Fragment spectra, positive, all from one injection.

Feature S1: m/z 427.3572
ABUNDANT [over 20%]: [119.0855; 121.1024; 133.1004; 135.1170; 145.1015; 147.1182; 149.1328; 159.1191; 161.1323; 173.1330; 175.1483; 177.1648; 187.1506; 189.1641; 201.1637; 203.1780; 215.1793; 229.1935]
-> The ion is C29H47O2+. RT 8.4 min.
Peaks:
  215.1793 C16H23+
  201.1637 C15H21+
  189.1641 C14H21+
  175.1483 C13H19+
  173.1330 C13H17+
  161.1323 C12H17+
  149.1328 C11H17+
  145.1015 C11H13+
  135.1170 C10H15+
  133.1004 C10H13+
  119.0855 C9H11+

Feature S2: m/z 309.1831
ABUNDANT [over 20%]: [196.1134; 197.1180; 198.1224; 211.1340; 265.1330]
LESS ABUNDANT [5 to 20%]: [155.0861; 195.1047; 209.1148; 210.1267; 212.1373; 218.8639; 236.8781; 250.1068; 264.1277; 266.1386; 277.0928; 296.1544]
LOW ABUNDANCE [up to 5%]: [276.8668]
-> Not annotated. RT 7.8 min.

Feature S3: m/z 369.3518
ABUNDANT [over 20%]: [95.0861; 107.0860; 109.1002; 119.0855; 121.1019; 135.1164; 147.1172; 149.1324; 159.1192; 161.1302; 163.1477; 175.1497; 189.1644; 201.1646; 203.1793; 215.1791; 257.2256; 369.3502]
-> The ion is C27H45+. Likely class: Steroids and steroid derivatives. RT 8.3 min.
Peaks:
  369.3502 precursor
  257.2256 C19H29+
  215.1791 C16H23+
  203.1793 C15H23+
  189.1644 C14H21+
  163.1477 C12H19+
  149.1324 C11H17+
  147.1172 C11H15+
  135.1164 C10H15+
  121.1019 C9H13+
  119.0855 C9H11+
  109.1002 C8H13+
  107.0860 C8H11+
  95.0861 C7H11+

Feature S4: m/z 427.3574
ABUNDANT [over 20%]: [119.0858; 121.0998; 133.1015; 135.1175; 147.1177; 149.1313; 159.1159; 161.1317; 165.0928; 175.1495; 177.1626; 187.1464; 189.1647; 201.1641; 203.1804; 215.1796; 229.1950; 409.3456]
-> The ion is C29H47O2+. RT 8.2 min.
Peaks:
  409.3456 C29H45O+ loss of H2O
  229.1950 C17H25+
  215.1796 C16H23+
  201.1641 C15H21+
  161.1317 C12H17+
  159.1159 C12H15+
  147.1177 C11H15+
  135.1175 C10H15+
  133.1015 C10H13+
  119.0858 C9H11+

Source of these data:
Organism or sample type: Mus musculus
MS platform: impact
Method: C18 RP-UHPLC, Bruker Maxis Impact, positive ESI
Material: caecum tissue
Health: healthy
Extract: methanol-water (1:1)
Study: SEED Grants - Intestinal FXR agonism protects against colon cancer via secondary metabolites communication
